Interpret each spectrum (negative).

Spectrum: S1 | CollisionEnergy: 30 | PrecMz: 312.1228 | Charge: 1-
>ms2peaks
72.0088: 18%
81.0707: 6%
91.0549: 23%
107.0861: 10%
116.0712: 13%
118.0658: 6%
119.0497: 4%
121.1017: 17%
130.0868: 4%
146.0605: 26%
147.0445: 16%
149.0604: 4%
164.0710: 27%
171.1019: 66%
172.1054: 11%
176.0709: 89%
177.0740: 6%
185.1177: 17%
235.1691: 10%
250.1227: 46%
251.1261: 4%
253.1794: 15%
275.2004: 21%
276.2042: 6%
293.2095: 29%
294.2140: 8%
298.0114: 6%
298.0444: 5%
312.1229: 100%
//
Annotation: C18H18NO4-; most likely C18H19NO4 as [M-H]-. No structure assigned. Confidence 0.99. Elutes at 3.9 min.
Candidates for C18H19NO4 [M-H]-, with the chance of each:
O=C(NC(Cc1ccccc1)C(=O)O)C(O)Cc1ccccc1 (in silico): 18%
O=C(O)C(Cc1ccccc1)NC1OC(=O)C2C3C=CC(C3)C12: 3%
something else: 79%

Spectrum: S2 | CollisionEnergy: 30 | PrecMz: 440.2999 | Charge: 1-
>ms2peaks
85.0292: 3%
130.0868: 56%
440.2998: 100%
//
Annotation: Ion formula C24H42NO6-; adduct and structure open. Confidence 1.00. Elutes at 3.9 min.

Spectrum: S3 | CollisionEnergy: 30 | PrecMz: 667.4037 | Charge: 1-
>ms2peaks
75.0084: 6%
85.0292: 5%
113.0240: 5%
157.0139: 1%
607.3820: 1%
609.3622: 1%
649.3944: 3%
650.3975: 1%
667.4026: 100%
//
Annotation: Ion formula C36H59O11-; adduct and structure open. Confidence 0.99. Elutes at 3.9 min.

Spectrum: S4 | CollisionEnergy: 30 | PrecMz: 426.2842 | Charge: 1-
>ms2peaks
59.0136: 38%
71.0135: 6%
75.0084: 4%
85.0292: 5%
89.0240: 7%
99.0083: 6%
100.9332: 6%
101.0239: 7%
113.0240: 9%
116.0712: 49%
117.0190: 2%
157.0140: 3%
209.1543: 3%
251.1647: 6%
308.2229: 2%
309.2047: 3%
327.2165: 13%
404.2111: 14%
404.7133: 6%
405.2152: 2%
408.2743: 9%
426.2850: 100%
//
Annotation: C23H40NO6-; most likely C23H41NO6 as [M-H]-. No structure assigned. Confidence 0.98. Elutes at 3.9 min.

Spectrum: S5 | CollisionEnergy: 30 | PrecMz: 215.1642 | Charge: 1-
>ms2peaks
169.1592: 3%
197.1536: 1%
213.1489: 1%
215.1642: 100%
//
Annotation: Ion formula C12H23O3-; adduct and structure open. Confidence 1.00. Elutes at 4.0 min.

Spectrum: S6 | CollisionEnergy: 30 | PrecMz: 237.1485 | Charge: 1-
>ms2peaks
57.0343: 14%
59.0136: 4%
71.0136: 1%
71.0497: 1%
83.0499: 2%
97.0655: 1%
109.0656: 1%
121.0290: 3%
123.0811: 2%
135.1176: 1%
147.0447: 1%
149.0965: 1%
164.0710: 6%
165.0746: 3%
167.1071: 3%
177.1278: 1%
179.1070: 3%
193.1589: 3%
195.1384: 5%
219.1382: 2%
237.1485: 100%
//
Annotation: C14H21O3-; most likely C14H22O3 as [M-H]-. No structure assigned. Confidence 0.99. Elutes at 4.0 min.

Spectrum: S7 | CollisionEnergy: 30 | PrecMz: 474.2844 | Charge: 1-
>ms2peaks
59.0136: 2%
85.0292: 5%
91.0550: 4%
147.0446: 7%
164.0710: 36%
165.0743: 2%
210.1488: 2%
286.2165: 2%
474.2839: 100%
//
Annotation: C27H40NO6-; most likely C27H41NO6 as [M-H]-. No structure assigned. Confidence 0.97. Elutes at 4.0 min.

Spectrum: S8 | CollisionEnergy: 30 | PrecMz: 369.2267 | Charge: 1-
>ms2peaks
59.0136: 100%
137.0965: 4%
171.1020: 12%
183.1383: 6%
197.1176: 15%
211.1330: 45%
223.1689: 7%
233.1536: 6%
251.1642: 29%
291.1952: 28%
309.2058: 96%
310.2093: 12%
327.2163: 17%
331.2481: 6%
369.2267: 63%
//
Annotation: Ion formula C20H33O6-; adduct and structure open. Confidence 1.00. Elutes at 4.0 min.

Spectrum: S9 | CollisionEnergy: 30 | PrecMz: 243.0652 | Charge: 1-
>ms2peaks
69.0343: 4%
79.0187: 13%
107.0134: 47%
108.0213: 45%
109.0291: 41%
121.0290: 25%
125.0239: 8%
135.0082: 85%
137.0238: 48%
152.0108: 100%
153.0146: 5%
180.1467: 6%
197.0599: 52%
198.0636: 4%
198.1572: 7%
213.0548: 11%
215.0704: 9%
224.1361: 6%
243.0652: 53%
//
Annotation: Ion formula C14H11O4-; adduct and structure open. Confidence 1.00. Elutes at 4.0 min.

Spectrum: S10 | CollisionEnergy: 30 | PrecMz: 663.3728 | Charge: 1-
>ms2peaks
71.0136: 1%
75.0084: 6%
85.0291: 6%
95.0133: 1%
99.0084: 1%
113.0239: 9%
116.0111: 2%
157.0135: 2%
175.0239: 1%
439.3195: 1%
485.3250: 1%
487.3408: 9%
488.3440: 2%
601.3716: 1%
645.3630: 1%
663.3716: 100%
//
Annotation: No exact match. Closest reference: Olean-12-en-28-oic acid, 3-(beta-D-glucopyranuronosyloxy)-23-hydroxy-, (3beta,5xi,9xi,18xi)-, CC1(C)CCC2(C(=O)O)CCC3(C)C(=CCC4C5(C)CCC(OC6OC(C(=O)O)C(O)C(O)C6O)C(C)(CO)C5CCC43C)C2C1 ([M-H]- 647.3801), shifted by +15.9949 (+O). So [M-H]- of C36H56O11. Reads as an extra oxygen (hydroxylated or oxidized form). Treat the relationship as a lead only. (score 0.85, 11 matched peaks). Elutes at 4.0 min.

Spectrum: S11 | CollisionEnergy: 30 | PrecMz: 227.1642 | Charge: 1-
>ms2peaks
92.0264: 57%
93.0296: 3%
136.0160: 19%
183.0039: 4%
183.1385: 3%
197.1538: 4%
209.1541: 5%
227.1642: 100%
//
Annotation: C13H23O3-; most likely C13H24O3 as [M-H]-. No structure assigned. Confidence 0.96. Elutes at 4.0 min.

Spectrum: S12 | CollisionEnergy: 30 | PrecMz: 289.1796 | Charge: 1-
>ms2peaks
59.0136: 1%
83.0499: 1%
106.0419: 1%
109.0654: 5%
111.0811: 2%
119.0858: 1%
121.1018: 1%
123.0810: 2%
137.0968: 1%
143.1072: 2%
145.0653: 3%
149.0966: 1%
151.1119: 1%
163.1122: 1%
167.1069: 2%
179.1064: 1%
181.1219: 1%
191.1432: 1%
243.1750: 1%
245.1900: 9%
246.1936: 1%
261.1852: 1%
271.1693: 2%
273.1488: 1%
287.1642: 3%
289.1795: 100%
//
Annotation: Ion formula C18H25O3-; adduct and structure open. Confidence 1.00. Elutes at 4.0 min.

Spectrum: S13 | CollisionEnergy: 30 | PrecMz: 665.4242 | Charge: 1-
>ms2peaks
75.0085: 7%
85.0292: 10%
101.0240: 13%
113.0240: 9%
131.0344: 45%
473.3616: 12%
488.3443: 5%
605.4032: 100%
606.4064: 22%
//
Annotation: Ion formula C37H61O10-; adduct and structure open. Confidence 0.93. Elutes at 4.0 min.

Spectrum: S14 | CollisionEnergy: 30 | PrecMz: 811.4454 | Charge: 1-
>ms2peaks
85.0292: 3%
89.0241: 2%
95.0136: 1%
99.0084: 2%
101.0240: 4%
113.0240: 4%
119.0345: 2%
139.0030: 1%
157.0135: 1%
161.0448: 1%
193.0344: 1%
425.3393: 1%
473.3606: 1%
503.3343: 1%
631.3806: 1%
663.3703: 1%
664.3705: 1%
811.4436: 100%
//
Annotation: Ion formula C42H67O15-; adduct and structure open. Confidence 0.97. Elutes at 4.0 min.

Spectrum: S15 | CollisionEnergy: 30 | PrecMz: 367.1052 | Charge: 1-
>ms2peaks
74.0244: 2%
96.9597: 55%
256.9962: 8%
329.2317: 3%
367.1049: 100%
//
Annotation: C14H23O9S-; most likely C14H24O9S as [M-H]-. No structure assigned. Confidence 0.98. Elutes at 4.0 min.

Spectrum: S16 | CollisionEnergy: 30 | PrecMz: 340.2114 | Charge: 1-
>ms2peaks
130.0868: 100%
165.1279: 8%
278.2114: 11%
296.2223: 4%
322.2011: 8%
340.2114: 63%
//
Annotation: C18H30NO5-; most likely C18H31NO5 as [M-H]-. No structure assigned. Likely class: Carboxylic acids and derivatives. Confidence 0.99. Elutes at 4.0 min.

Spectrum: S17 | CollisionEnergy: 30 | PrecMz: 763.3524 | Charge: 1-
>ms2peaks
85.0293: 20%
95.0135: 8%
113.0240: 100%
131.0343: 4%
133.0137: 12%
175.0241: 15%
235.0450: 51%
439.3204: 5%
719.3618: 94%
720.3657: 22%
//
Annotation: C39H55O15-; most likely C39H56O15 as [M-H]-. No structure assigned. Confidence 0.95. Elutes at 4.0 min.

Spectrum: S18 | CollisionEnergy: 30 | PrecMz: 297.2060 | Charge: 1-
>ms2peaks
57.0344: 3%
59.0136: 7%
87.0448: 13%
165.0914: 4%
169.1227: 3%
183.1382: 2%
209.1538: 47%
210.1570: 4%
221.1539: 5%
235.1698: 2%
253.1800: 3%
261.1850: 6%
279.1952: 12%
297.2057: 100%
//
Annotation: Ion formula C17H29O4-; adduct and structure open. Confidence 1.00. Elutes at 4.1 min.

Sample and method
Sample origin: Medicago sativa (alfalfa silage)
Instrument: Thermo Orbitrap Exploris 120
Study design: Alfalfa silage was prepared with or without a Lactiplantibacillus plantarum BX62 inoculant and analysed by untargeted metabolomics. The study asks whether inoculation changes silage flavonoid content, which is linked to higher milk fat in goats fed the silage.
Method: negative mode
Material: alfalfa silage
Treatment: no inoculation (water spray control)
This injection: factor: No inoculation; chromatography: Reversed phase; Phenomenex Kinetex HILIC (50 x 2.1 mm, 2.6 μm)
Project: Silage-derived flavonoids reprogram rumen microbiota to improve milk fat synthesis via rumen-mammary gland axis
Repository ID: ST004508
